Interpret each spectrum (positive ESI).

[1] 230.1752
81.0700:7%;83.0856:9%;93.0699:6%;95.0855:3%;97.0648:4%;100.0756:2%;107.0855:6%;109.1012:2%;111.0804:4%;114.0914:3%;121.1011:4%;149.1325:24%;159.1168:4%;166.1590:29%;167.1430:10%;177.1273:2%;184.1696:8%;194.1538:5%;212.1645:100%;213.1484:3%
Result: Likely formula C12H23NO3 ([M+H]+, ion C12H24NO3+). Likely class: Fatty Acyls. Confidence 0.98. RT 6.6 min.
Candidates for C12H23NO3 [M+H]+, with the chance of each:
12-amino-12-oxododecanoic acid, NC(=O)CCCCCCCCCCC(=O)O (in silico) 0.21
none of these 0.79
Fragment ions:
m/z 81.0700 C6H9+
m/z 83.0856 C6H11+
m/z 93.0699 C7H9+
m/z 107.0855 C8H11+
m/z 121.1011 C9H13+
m/z 149.1325 C11H17+ (CH7NO3 lost)
m/z 166.1590 C11H20N+ (CH2O2 + H2O lost)
m/z 167.1430 C11H19O+ (CH5NO2 lost)
m/z 184.1696 C11H22NO+ (CH2O2 lost)
m/z 194.1538 C12H20NO+ (2 H2O lost)
m/z 212.1645 C12H22NO2+ (H2O lost)

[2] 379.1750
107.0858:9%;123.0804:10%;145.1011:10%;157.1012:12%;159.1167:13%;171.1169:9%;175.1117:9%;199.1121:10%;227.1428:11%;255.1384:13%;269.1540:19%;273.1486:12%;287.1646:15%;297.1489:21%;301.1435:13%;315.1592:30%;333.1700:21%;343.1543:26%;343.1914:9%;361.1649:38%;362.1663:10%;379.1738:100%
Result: Likely formula C20H26O7 ([M+H]+, ion C20H27O7+). Confidence 0.95. RT 6.7 min.
Fragment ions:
m/z 107.0858 C8H11+
m/z 123.0804 C8H11O+
m/z 145.1011 C11H13+
m/z 157.1012 C12H13+
m/z 159.1167 C12H15+
m/z 171.1169 C13H15+
m/z 175.1117 C12H15O+
m/z 199.1121 C14H15O+
m/z 227.1428 C16H19O+
m/z 255.1384 C17H19O2+
m/z 269.1540 C18H21O2+
m/z 273.1486 C17H21O3+
m/z 287.1646 C18H23O3+ (C2H4O4 lost)
m/z 297.1489 C19H21O3+ (CH6O4 lost)
m/z 301.1435 C18H21O4+ (C2H6O3 lost)
m/z 315.1592 C19H23O4+ (CH2O2 + H2O lost)
m/z 333.1700 C19H25O5+ (CH2O2 lost)
m/z 343.1543 C20H23O5+ (2 H2O lost)
m/z 361.1649 C20H25O6+ (H2O lost)
m/z 379.1738 C20H27O7+ precursor

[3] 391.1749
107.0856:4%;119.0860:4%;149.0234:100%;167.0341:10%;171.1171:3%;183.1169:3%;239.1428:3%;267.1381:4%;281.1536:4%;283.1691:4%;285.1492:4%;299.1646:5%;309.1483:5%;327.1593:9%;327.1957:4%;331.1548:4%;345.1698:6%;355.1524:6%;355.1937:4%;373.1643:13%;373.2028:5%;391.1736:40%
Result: Likely formula C21H26O7 ([M+H]+, ion C21H27O7+). Confidence 0.82. RT 6.7 min.
Fragment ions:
m/z 149.0234 C8H5O3+
m/z 167.0341 C8H7O4+
m/z 281.1536 C19H21O2+
m/z 285.1492 C18H21O3+
m/z 299.1646 C19H23O3+ (C2H4O4 lost)
m/z 309.1483 C20H21O3+ (CH6O4 lost)
m/z 327.1593 C20H23O4+ (CH2O2 + H2O lost)
m/z 345.1698 C20H25O5+ (CH2O2 lost)
m/z 373.1643 C21H25O6+ (H2O lost)
m/z 391.1736 C21H27O7+ precursor

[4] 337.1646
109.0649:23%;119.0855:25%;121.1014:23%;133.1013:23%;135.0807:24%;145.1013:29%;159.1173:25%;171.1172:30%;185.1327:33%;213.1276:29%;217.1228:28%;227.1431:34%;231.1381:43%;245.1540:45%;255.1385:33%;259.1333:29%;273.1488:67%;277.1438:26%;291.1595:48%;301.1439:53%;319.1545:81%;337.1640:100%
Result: Likely formula C18H24O6 ([M+H]+, ion C18H25O6+). Confidence 0.98. RT 6.7 min.
Fragment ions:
m/z 109.0649 C7H9O+
m/z 119.0855 C9H11+
m/z 121.1014 C9H13+
m/z 133.1013 C10H13+
m/z 135.0807 C9H11O+
m/z 145.1013 C11H13+
m/z 159.1173 C12H15+
m/z 171.1172 C13H15+
m/z 185.1327 C14H17+
m/z 213.1276 C15H17O+
m/z 217.1228 C14H17O2+
m/z 227.1431 C16H19O+
m/z 231.1381 C15H19O2+
m/z 245.1540 C16H21O2+ (C2H4O4 lost)
m/z 255.1385 C17H19O2+ (CH6O4 lost)
m/z 259.1333 C16H19O3+ (C2H6O3 lost)
m/z 273.1488 C17H21O3+ (CH2O2 + H2O lost)
m/z 277.1438 C16H21O4+ (C2H4O2 lost)
m/z 291.1595 C17H23O4+ (CH2O2 lost)
m/z 301.1439 C18H21O4+ (2 H2O lost)
m/z 319.1545 C18H23O5+ (H2O lost)
m/z 337.1640 C18H25O6+ precursor

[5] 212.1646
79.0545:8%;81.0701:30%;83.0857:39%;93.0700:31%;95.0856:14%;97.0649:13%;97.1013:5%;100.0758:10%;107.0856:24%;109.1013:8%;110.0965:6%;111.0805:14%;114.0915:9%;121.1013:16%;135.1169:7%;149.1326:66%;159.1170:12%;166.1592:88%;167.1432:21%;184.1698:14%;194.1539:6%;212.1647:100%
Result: Ion formula C12H22NO2+; adduct and structure open. Confidence 1.00. RT 6.7 min.
Fragment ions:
m/z 79.0545 C6H7+
m/z 81.0701 C6H9+
m/z 83.0857 C6H11+
m/z 93.0700 C7H9+
m/z 95.0856 C7H11+
m/z 97.0649 C6H9O+
m/z 97.1013 C7H13+
m/z 100.0758 C5H10NO+
m/z 107.0856 C8H11+
m/z 109.1013 C8H13+
m/z 110.0965 C7H12N+
m/z 111.0805 C7H11O+
m/z 114.0915 C6H12NO+ (C6H10O lost)
m/z 121.1013 C9H13+ (C3H9NO2 lost)
m/z 135.1169 C10H15+ (C2H7NO2 lost)
m/z 149.1326 C11H17+ (CH5NO2 lost)
m/z 159.1170 C12H15+ (2 H2O + NH3 lost)
m/z 166.1592 C11H20N+ (CH2O2 lost)
m/z 167.1432 C11H19O+ (CH3NO lost)
m/z 184.1698 C11H22NO+ (CO lost)
m/z 194.1539 C12H20NO+ (H2O lost)
m/z 212.1647 C12H22NO2+ precursor

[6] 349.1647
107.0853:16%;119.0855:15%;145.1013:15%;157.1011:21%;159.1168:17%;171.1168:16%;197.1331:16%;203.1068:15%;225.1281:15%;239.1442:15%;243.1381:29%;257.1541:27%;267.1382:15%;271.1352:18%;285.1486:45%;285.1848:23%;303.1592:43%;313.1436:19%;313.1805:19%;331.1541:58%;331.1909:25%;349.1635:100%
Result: Ion formula C19H25O6+; adduct and structure open. Confidence 1.00. RT 6.7 min.
Fragment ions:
m/z 107.0853 C8H11+
m/z 119.0855 C9H11+
m/z 145.1013 C11H13+
m/z 157.1011 C12H13+
m/z 159.1168 C12H15+
m/z 171.1168 C13H15+
m/z 197.1331 C15H17+
m/z 203.1068 C13H15O2+
m/z 225.1281 C16H17O+
m/z 239.1442 C17H19O+
m/z 243.1381 C16H19O2+
m/z 257.1541 C17H21O2+ (C2H4O4 lost)
m/z 267.1382 C18H19O2+ (CH6O4 lost)
m/z 285.1486 C18H21O3+ (CH2O2 + H2O lost)
m/z 303.1592 C18H23O4+ (CH2O2 lost)
m/z 313.1436 C19H21O4+ (2 H2O lost)
m/z 331.1541 C19H23O5+ (H2O lost)
m/z 349.1635 C19H25O6+ precursor

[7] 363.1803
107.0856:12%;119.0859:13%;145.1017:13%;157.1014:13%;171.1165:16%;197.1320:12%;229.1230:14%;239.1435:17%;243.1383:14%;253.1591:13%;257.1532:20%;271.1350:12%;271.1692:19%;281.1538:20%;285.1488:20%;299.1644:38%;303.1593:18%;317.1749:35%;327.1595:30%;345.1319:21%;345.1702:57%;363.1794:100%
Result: Likely formula C20H26O6 ([M+H]+, ion C20H27O6+). Confidence 0.93. RT 6.7 min.
Fragment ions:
m/z 107.0856 C8H11+
m/z 119.0859 C9H11+
m/z 145.1017 C11H13+
m/z 157.1014 C12H13+
m/z 171.1165 C13H15+
m/z 197.1320 C15H17+
m/z 229.1230 C15H17O2+
m/z 239.1435 C17H19O+
m/z 243.1383 C16H19O2+
m/z 253.1591 C18H21O+
m/z 257.1532 C17H21O2+
m/z 271.1692 C18H23O2+ (C2H4O4 lost)
m/z 281.1538 C19H21O2+ (CH6O4 lost)
m/z 285.1488 C18H21O3+ (C2H6O3 lost)
m/z 299.1644 C19H23O3+ (CH2O2 + H2O lost)
m/z 303.1593 C18H23O4+ (C2H4O2 lost)
m/z 317.1749 C19H25O4+ (CH2O2 lost)
m/z 327.1595 C20H23O4+ (2 H2O lost)
m/z 345.1702 C20H25O5+ (H2O lost)
m/z 363.1794 C20H27O6+ precursor

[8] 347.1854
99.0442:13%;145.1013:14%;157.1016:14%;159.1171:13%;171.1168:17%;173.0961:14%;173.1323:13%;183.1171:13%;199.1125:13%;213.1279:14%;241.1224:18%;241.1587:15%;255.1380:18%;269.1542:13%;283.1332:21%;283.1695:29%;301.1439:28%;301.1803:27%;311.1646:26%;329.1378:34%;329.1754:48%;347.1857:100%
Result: Ion formula C20H27O5+; adduct and structure open. Confidence 1.00. RT 6.7 min.
Fragment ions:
m/z 99.0442 C5H7O2+
m/z 145.1013 C11H13+
m/z 157.1016 C12H13+
m/z 159.1171 C12H15+
m/z 171.1168 C13H15+
m/z 173.0961 C12H13O+
m/z 173.1323 C13H17+
m/z 183.1171 C14H15+
m/z 199.1125 C14H15O+
m/z 213.1279 C15H17O+
m/z 241.1224 C16H17O2+
m/z 241.1587 C17H21O+
m/z 255.1380 C17H19O2+ (C3H8O3 lost)
m/z 269.1542 C18H21O2+ (C2H6O3 lost)
m/z 283.1332 C18H19O3+ (C2H8O2 lost)
m/z 283.1695 C19H23O2+ (CH2O2 + H2O lost)
m/z 301.1439 C18H21O4+ (C2H6O lost)
m/z 301.1803 C19H25O3+ (CH2O2 lost)
m/z 311.1646 C20H23O3+ (2 H2O lost)
m/z 329.1754 C20H25O4+ (H2O lost)
m/z 347.1857 C20H27O5+ precursor

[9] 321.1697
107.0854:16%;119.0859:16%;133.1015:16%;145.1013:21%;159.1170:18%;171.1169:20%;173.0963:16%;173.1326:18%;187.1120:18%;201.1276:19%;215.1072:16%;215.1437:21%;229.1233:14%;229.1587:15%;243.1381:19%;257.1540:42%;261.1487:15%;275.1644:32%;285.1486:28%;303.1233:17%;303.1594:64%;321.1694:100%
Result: Likely formula C18H24O5 ([M+H]+, ion C18H25O5+). Confidence 0.91. RT 6.7 min.
Fragment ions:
m/z 107.0854 C8H11+
m/z 119.0859 C9H11+
m/z 133.1015 C10H13+
m/z 145.1013 C11H13+
m/z 159.1170 C12H15+
m/z 171.1169 C13H15+
m/z 173.0963 C12H13O+
m/z 173.1326 C13H17+
m/z 187.1120 C13H15O+
m/z 201.1276 C14H17O+
m/z 215.1072 C14H15O2+
m/z 215.1437 C15H19O+
m/z 229.1233 C15H17O2+ (C3H8O3 lost)
m/z 229.1587 C16H21O+ (C2H4O4 lost)
m/z 243.1381 C16H19O2+ (C2H6O3 lost)
m/z 257.1540 C17H21O2+ (CH2O2 + H2O lost)
m/z 261.1487 C16H21O3+ (C2H4O2 lost)
m/z 275.1644 C17H23O3+ (CH2O2 lost)
m/z 285.1486 C18H21O3+ (2 H2O lost)
m/z 303.1594 C18H23O4+ (H2O lost)
m/z 321.1694 C18H25O5+ precursor

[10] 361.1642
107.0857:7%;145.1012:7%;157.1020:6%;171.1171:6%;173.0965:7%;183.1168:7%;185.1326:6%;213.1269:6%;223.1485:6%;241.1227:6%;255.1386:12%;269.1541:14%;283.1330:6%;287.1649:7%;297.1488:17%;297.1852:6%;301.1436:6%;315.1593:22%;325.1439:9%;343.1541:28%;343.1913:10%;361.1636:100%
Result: Ion formula C20H25O6+; adduct and structure open. Confidence 1.00. RT 6.7 min.
Fragment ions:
m/z 107.0857 C8H11+
m/z 145.1012 C11H13+
m/z 157.1020 C12H13+
m/z 171.1171 C13H15+
m/z 173.0965 C12H13O+
m/z 183.1168 C14H15+
m/z 185.1326 C14H17+
m/z 213.1269 C15H17O+
m/z 223.1485 C17H19+
m/z 241.1227 C16H17O2+
m/z 255.1386 C17H19O2+
m/z 269.1541 C18H21O2+ (C2H4O4 lost)
m/z 283.1330 C18H19O3+ (C2H6O3 lost)
m/z 287.1649 C18H23O3+ (C2H2O3 lost)
m/z 297.1488 C19H21O3+ (CH2O2 + H2O lost)
m/z 301.1436 C18H21O4+ (C2H4O2 lost)
m/z 315.1593 C19H23O4+ (CH2O2 lost)
m/z 325.1439 C20H21O4+ (2 H2O lost)
m/z 343.1541 C20H23O5+ (H2O lost)
m/z 361.1636 C20H25O6+ precursor

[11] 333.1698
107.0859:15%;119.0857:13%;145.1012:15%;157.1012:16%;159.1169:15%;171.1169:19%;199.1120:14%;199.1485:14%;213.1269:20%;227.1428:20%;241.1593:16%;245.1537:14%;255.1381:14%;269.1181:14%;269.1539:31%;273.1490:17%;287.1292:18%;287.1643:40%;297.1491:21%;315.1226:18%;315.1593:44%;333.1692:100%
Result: Ion formula C19H25O5+; adduct and structure open. Confidence 1.00. RT 6.8 min.
Fragment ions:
m/z 107.0859 C8H11+
m/z 119.0857 C9H11+
m/z 145.1012 C11H13+
m/z 157.1012 C12H13+
m/z 159.1169 C12H15+
m/z 171.1169 C13H15+
m/z 199.1120 C14H15O+
m/z 199.1485 C15H19+
m/z 213.1269 C15H17O+
m/z 227.1428 C16H19O+
m/z 241.1593 C17H21O+ (C2H4O4 lost)
m/z 245.1537 C16H21O2+ (C3H4O3 lost)
m/z 255.1381 C17H19O2+ (C2H6O3 lost)
m/z 269.1181 C17H17O3+ (C2H8O2 lost)
m/z 269.1539 C18H21O2+ (CH2O2 + H2O lost)
m/z 273.1490 C17H21O3+ (C2H4O2 lost)
m/z 287.1643 C18H23O3+ (CH2O2 lost)
m/z 297.1491 C19H21O3+ (2 H2O lost)
m/z 315.1593 C19H23O4+ (H2O lost)
m/z 333.1692 C19H25O5+ precursor

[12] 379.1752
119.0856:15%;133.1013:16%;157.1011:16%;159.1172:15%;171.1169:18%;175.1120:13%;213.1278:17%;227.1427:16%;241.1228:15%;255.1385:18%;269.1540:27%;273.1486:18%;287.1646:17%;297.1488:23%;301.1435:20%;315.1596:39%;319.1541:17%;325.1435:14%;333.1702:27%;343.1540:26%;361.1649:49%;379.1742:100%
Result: Likely formula C20H26O7 ([M+H]+, ion C20H27O7+). Confidence 0.92. RT 6.8 min.
Fragment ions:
m/z 119.0856 C9H11+
m/z 133.1013 C10H13+
m/z 157.1011 C12H13+
m/z 159.1172 C12H15+
m/z 171.1169 C13H15+
m/z 175.1120 C12H15O+
m/z 213.1278 C15H17O+
m/z 227.1427 C16H19O+
m/z 241.1228 C16H17O2+
m/z 255.1385 C17H19O2+
m/z 269.1540 C18H21O2+
m/z 273.1486 C17H21O3+
m/z 287.1646 C18H23O3+ (C2H4O4 lost)
m/z 297.1488 C19H21O3+ (CH6O4 lost)
m/z 301.1435 C18H21O4+ (C2H6O3 lost)
m/z 315.1596 C19H23O4+ (CH2O2 + H2O lost)
m/z 319.1541 C18H23O5+ (C2H4O2 lost)
m/z 325.1435 C20H21O4+ (3 H2O lost)
m/z 333.1702 C19H25O5+ (CH2O2 lost)
m/z 343.1540 C20H23O5+ (2 H2O lost)
m/z 361.1649 C20H25O6+ (H2O lost)
m/z 379.1742 C20H27O7+ precursor

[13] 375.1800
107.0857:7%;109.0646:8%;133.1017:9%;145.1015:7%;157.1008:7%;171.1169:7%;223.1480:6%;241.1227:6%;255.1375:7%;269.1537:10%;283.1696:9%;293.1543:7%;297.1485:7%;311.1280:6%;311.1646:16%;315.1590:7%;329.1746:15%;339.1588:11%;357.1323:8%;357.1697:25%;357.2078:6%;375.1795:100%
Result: Ion formula C21H27O6+; adduct and structure open. Confidence 1.00. RT 6.8 min.
Fragment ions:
m/z 107.0857 C8H11+
m/z 109.0646 C7H9O+
m/z 133.1017 C10H13+
m/z 145.1015 C11H13+
m/z 157.1008 C12H13+
m/z 171.1169 C13H15+
m/z 223.1480 C17H19+
m/z 241.1227 C16H17O2+
m/z 255.1375 C17H19O2+
m/z 269.1537 C18H21O2+
m/z 283.1696 C19H23O2+ (C2H4O4 lost)
m/z 293.1543 C20H21O2+ (CH6O4 lost)
m/z 297.1485 C19H21O3+ (C2H6O3 lost)
m/z 311.1280 C19H19O4+ (C2H8O2 lost)
m/z 311.1646 C20H23O3+ (CH2O2 + H2O lost)
m/z 315.1590 C19H23O4+ (C2H4O2 lost)
m/z 329.1746 C20H25O4+ (CH2O2 lost)
m/z 339.1588 C21H23O4+ (2 H2O lost)
m/z 357.1697 C21H25O5+ (H2O lost)
m/z 375.1795 C21H27O6+ precursor

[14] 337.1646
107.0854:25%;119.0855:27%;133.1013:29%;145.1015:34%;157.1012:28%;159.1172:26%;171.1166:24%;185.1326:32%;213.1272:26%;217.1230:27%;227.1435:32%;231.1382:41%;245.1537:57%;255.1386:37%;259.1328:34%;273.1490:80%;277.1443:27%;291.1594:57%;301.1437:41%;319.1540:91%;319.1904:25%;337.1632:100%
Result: Likely formula C18H24O6 ([M+H]+, ion C18H25O6+). Confidence 0.98. RT 6.8 min.
Fragment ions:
m/z 107.0854 C8H11+
m/z 119.0855 C9H11+
m/z 133.1013 C10H13+
m/z 145.1015 C11H13+
m/z 157.1012 C12H13+
m/z 159.1172 C12H15+
m/z 171.1166 C13H15+
m/z 185.1326 C14H17+
m/z 213.1272 C15H17O+
m/z 217.1230 C14H17O2+
m/z 227.1435 C16H19O+
m/z 231.1382 C15H19O2+
m/z 245.1537 C16H21O2+ (C2H4O4 lost)
m/z 255.1386 C17H19O2+ (CH6O4 lost)
m/z 259.1328 C16H19O3+ (C2H6O3 lost)
m/z 273.1490 C17H21O3+ (CH2O2 + H2O lost)
m/z 277.1443 C16H21O4+ (C2H4O2 lost)
m/z 291.1594 C17H23O4+ (CH2O2 lost)
m/z 301.1437 C18H21O4+ (2 H2O lost)
m/z 319.1540 C18H23O5+ (H2O lost)
m/z 337.1632 C18H25O6+ precursor

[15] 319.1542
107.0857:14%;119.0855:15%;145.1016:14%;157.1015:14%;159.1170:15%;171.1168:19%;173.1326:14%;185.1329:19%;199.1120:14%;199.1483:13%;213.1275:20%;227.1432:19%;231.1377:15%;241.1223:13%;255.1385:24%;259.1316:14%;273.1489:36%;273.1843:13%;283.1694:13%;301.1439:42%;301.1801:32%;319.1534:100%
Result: Ion formula C18H23O5+; adduct and structure open. Confidence 1.00. RT 6.8 min.
Fragment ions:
m/z 107.0857 C8H11+
m/z 119.0855 C9H11+
m/z 145.1016 C11H13+
m/z 157.1015 C12H13+
m/z 159.1170 C12H15+
m/z 171.1168 C13H15+
m/z 173.1326 C13H17+
m/z 185.1329 C14H17+
m/z 199.1120 C14H15O+
m/z 199.1483 C15H19+
m/z 213.1275 C15H17O+
m/z 227.1432 C16H19O+ (C2H4O4 lost)
m/z 231.1377 C15H19O2+ (C3H4O3 lost)
m/z 241.1223 C16H17O2+ (C2H6O3 lost)
m/z 255.1385 C17H19O2+ (CH2O2 + H2O lost)
m/z 273.1489 C17H21O3+ (CH2O2 lost)
m/z 301.1439 C18H21O4+ (H2O lost)
m/z 319.1534 C18H23O5+ precursor

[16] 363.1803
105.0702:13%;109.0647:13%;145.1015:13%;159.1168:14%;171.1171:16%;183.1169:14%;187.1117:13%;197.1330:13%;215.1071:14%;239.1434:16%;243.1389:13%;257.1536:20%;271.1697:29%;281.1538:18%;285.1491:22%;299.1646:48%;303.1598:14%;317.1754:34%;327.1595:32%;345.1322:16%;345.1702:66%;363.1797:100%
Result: Likely formula C20H26O6 ([M+H]+, ion C20H27O6+). Confidence 0.94. RT 6.8 min.
Fragment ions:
m/z 105.0702 C8H9+
m/z 109.0647 C7H9O+
m/z 145.1015 C11H13+
m/z 159.1168 C12H15+
m/z 171.1171 C13H15+
m/z 183.1169 C14H15+
m/z 187.1117 C13H15O+
m/z 197.1330 C15H17+
m/z 215.1071 C14H15O2+
m/z 239.1434 C17H19O+
m/z 243.1389 C16H19O2+
m/z 257.1536 C17H21O2+
m/z 271.1697 C18H23O2+ (C2H4O4 lost)
m/z 281.1538 C19H21O2+ (CH6O4 lost)
m/z 285.1491 C18H21O3+ (C2H6O3 lost)
m/z 299.1646 C19H23O3+ (CH2O2 + H2O lost)
m/z 303.1598 C18H23O4+ (C2H4O2 lost)
m/z 317.1754 C19H25O4+ (CH2O2 lost)
m/z 327.1595 C20H23O4+ (2 H2O lost)
m/z 345.1702 C20H25O5+ (H2O lost)
m/z 363.1797 C20H27O6+ precursor

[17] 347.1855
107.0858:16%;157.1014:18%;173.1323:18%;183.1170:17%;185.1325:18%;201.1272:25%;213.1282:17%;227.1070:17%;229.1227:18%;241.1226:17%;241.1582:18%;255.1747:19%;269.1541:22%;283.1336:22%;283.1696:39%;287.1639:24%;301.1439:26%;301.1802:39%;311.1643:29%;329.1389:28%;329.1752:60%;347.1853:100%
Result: Ion formula C20H27O5+; adduct and structure open. Confidence 1.00. RT 6.8 min.
Fragment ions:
m/z 107.0858 C8H11+
m/z 157.1014 C12H13+
m/z 173.1323 C13H17+
m/z 183.1170 C14H15+
m/z 185.1325 C14H17+
m/z 201.1272 C14H17O+
m/z 213.1282 C15H17O+
m/z 227.1070 C15H15O2+
m/z 229.1227 C15H17O2+
m/z 241.1226 C16H17O2+
m/z 241.1582 C17H21O+
m/z 255.1747 C18H23O+ (C2H4O4 lost)
m/z 269.1541 C18H21O2+ (C2H6O3 lost)
m/z 283.1336 C18H19O3+ (C2H8O2 lost)
m/z 283.1696 C19H23O2+ (CH2O2 + H2O lost)
m/z 287.1639 C18H23O3+ (C2H4O2 lost)
m/z 301.1439 C18H21O4+ (C2H6O lost)
m/z 301.1802 C19H25O3+ (CH2O2 lost)
m/z 311.1643 C20H23O3+ (2 H2O lost)
m/z 329.1752 C20H25O4+ (H2O lost)
m/z 347.1853 C20H27O5+ precursor

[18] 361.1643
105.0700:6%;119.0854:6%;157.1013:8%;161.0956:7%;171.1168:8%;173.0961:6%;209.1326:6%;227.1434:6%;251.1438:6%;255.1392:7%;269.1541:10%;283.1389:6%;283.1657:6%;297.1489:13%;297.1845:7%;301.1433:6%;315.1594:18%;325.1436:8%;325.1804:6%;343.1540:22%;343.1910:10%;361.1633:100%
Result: Ion formula C20H25O6+; adduct and structure open. Confidence 1.00. RT 6.8 min.
Fragment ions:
m/z 105.0700 C8H9+
m/z 119.0854 C9H11+
m/z 157.1013 C12H13+
m/z 161.0956 C11H13O+
m/z 171.1168 C13H15+
m/z 173.0961 C12H13O+
m/z 209.1326 C16H17+
m/z 227.1434 C16H19O+
m/z 251.1438 C18H19O+
m/z 255.1392 C17H19O2+
m/z 269.1541 C18H21O2+ (C2H4O4 lost)
m/z 297.1489 C19H21O3+ (CH2O2 + H2O lost)
m/z 301.1433 C18H21O4+ (C2H4O2 lost)
m/z 315.1594 C19H23O4+ (CH2O2 lost)
m/z 325.1436 C20H21O4+ (2 H2O lost)
m/z 343.1540 C20H23O5+ (H2O lost)
m/z 361.1633 C20H25O6+ precursor

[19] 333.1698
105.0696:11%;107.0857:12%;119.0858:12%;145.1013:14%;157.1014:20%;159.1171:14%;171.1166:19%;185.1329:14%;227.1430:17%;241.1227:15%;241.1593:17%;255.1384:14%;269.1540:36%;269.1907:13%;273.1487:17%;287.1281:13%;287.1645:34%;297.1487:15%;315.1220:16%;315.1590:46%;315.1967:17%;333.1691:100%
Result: Ion formula C19H25O5+; adduct and structure open. Confidence 1.00. RT 6.9 min.
Fragment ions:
m/z 105.0696 C8H9+
m/z 107.0857 C8H11+
m/z 119.0858 C9H11+
m/z 145.1013 C11H13+
m/z 157.1014 C12H13+
m/z 159.1171 C12H15+
m/z 171.1166 C13H15+
m/z 185.1329 C14H17+
m/z 227.1430 C16H19O+
m/z 241.1227 C16H17O2+ (C3H8O3 lost)
m/z 241.1593 C17H21O+ (C2H4O4 lost)
m/z 255.1384 C17H19O2+ (C2H6O3 lost)
m/z 269.1540 C18H21O2+ (CH2O2 + H2O lost)
m/z 273.1487 C17H21O3+ (C2H4O2 lost)
m/z 287.1281 C17H19O4+ (C2H6O lost)
m/z 287.1645 C18H23O3+ (CH2O2 lost)
m/z 297.1487 C19H21O3+ (2 H2O lost)
m/z 315.1590 C19H23O4+ (H2O lost)
m/z 333.1691 C19H25O5+ precursor

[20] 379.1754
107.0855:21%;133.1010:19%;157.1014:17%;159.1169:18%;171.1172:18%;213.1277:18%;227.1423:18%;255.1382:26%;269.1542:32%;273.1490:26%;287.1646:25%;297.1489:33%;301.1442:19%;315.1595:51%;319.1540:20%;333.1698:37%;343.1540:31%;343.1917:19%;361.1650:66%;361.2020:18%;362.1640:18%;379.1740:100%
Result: Likely formula C20H26O7 ([M+H]+, ion C20H27O7+). Confidence 0.93. RT 6.9 min.
Fragment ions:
m/z 107.0855 C8H11+
m/z 133.1010 C10H13+
m/z 157.1014 C12H13+
m/z 159.1169 C12H15+
m/z 171.1172 C13H15+
m/z 213.1277 C15H17O+
m/z 227.1423 C16H19O+
m/z 255.1382 C17H19O2+
m/z 269.1542 C18H21O2+
m/z 273.1490 C17H21O3+
m/z 287.1646 C18H23O3+ (C2H4O4 lost)
m/z 297.1489 C19H21O3+ (CH6O4 lost)
m/z 301.1442 C18H21O4+ (C2H6O3 lost)
m/z 315.1595 C19H23O4+ (CH2O2 + H2O lost)
m/z 319.1540 C18H23O5+ (C2H4O2 lost)
m/z 333.1698 C19H25O5+ (CH2O2 lost)
m/z 343.1540 C20H23O5+ (2 H2O lost)
m/z 361.1650 C20H25O6+ (H2O lost)
m/z 379.1740 C20H27O7+ precursor

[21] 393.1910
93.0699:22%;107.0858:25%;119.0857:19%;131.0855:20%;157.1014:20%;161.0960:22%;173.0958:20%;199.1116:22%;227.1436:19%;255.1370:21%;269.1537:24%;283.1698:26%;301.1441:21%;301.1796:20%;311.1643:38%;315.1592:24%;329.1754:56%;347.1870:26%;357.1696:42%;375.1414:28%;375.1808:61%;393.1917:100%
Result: Likely formula C21H28O7 ([M+H]+, ion C21H29O7+). Likely class: Prenol lipids. Confidence 0.87. RT 6.9 min.
Fragment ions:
m/z 93.0699 C7H9+
m/z 107.0858 C8H11+
m/z 119.0857 C9H11+
m/z 131.0855 C10H11+
m/z 157.1014 C12H13+
m/z 161.0960 C11H13O+
m/z 173.0958 C12H13O+
m/z 199.1116 C14H15O+
m/z 227.1436 C16H19O+
m/z 269.1537 C18H21O2+
m/z 283.1698 C19H23O2+
m/z 301.1441 C18H21O4+ (C3H8O3 lost)
m/z 301.1796 C19H25O3+ (C2H4O4 lost)
m/z 311.1643 C20H23O3+ (CH6O4 lost)
m/z 315.1592 C19H23O4+ (C2H6O3 lost)
m/z 329.1754 C20H25O4+ (CH2O2 + H2O lost)
m/z 357.1696 C21H25O5+ (2 H2O lost)
m/z 375.1808 C21H27O6+ (H2O lost)
m/z 393.1917 C21H29O7+ precursor

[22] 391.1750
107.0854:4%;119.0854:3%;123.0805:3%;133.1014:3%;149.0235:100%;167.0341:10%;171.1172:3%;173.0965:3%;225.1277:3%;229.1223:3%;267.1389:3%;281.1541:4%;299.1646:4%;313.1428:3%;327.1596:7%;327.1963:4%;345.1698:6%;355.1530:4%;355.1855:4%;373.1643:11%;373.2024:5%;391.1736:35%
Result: Likely formula C21H26O7 ([M+H]+, ion C21H27O7+). Confidence 0.82. RT 6.9 min.
Fragment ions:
m/z 149.0235 C8H5O3+
m/z 167.0341 C8H7O4+
m/z 281.1541 C19H21O2+
m/z 327.1596 C20H23O4+ (CH2O2 + H2O lost)
m/z 345.1698 C20H25O5+ (CH2O2 lost)
m/z 355.1530 C21H23O5+ (2 H2O lost)
m/z 373.1643 C21H25O6+ (H2O lost)
m/z 391.1736 C21H27O7+ precursor

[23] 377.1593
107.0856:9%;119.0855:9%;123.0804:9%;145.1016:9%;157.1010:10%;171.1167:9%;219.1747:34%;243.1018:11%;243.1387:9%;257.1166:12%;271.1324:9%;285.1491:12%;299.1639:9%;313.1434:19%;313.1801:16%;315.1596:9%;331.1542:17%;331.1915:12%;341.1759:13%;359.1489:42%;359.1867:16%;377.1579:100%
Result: Ion formula C20H25O7+; adduct and structure open. Confidence 0.99. RT 6.9 min.
Fragment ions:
m/z 107.0856 C8H11+
m/z 119.0855 C9H11+
m/z 123.0804 C8H11O+
m/z 145.1016 C11H13+
m/z 157.1010 C12H13+
m/z 171.1167 C13H15+
m/z 243.1018 C15H15O3+
m/z 243.1387 C16H19O2+
m/z 257.1166 C16H17O3+
m/z 271.1324 C17H19O3+
m/z 285.1491 C18H21O3+ (C2H4O4 lost)
m/z 299.1639 C19H23O3+ (CH2O4 lost)
m/z 313.1434 C19H21O4+ (CH2O2 + H2O lost)
m/z 315.1596 C19H23O4+ (CH2O3 lost)
m/z 331.1542 C19H23O5+ (CH2O2 lost)
m/z 359.1489 C20H23O6+ (H2O lost)
m/z 377.1579 C20H25O7+ precursor

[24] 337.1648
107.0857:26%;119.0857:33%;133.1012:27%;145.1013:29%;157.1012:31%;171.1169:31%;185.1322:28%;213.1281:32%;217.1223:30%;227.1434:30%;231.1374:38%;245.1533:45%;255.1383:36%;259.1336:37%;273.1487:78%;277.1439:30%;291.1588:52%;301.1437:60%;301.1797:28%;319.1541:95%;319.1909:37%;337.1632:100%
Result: Likely formula C18H24O6 ([M+H]+, ion C18H25O6+). Confidence 0.98. RT 6.9 min.
Fragment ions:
m/z 107.0857 C8H11+
m/z 119.0857 C9H11+
m/z 133.1012 C10H13+
m/z 145.1013 C11H13+
m/z 157.1012 C12H13+
m/z 171.1169 C13H15+
m/z 185.1322 C14H17+
m/z 213.1281 C15H17O+
m/z 217.1223 C14H17O2+
m/z 227.1434 C16H19O+
m/z 231.1374 C15H19O2+
m/z 245.1533 C16H21O2+ (C2H4O4 lost)
m/z 255.1383 C17H19O2+ (CH6O4 lost)
m/z 259.1336 C16H19O3+ (C2H6O3 lost)
m/z 273.1487 C17H21O3+ (CH2O2 + H2O lost)
m/z 277.1439 C16H21O4+ (C2H4O2 lost)
m/z 291.1588 C17H23O4+ (CH2O2 lost)
m/z 301.1437 C18H21O4+ (2 H2O lost)
m/z 319.1541 C18H23O5+ (H2O lost)
m/z 337.1632 C18H25O6+ precursor

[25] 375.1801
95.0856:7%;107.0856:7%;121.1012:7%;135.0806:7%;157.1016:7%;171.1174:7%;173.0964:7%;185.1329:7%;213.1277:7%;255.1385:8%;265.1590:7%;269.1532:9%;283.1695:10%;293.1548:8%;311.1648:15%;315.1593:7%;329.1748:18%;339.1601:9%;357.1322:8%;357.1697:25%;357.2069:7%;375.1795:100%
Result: Ion formula C21H27O6+; adduct and structure open. Confidence 1.00. RT 6.9 min.
Fragment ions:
m/z 95.0856 C7H11+
m/z 107.0856 C8H11+
m/z 121.1012 C9H13+
m/z 135.0806 C9H11O+
m/z 157.1016 C12H13+
m/z 171.1174 C13H15+
m/z 173.0964 C12H13O+
m/z 185.1329 C14H17+
m/z 213.1277 C15H17O+
m/z 255.1385 C17H19O2+
m/z 265.1590 C19H21O+
m/z 269.1532 C18H21O2+
m/z 283.1695 C19H23O2+ (C2H4O4 lost)
m/z 293.1548 C20H21O2+ (CH6O4 lost)
m/z 311.1648 C20H23O3+ (CH2O2 + H2O lost)
m/z 315.1593 C19H23O4+ (C2H4O2 lost)
m/z 329.1748 C20H25O4+ (CH2O2 lost)
m/z 339.1601 C21H23O4+ (2 H2O lost)
m/z 357.1697 C21H25O5+ (H2O lost)
m/z 375.1795 C21H27O6+ precursor

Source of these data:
Source given for the study: environmental samples
Instrument: Q Exactive
Preparation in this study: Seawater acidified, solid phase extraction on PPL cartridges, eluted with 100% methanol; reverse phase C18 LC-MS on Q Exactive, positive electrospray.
Extract: solid phase extraction (PPL), methanol
Method: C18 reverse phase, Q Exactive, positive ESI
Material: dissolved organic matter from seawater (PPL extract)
Title: Lab ETNP 2017 and 2018
Repository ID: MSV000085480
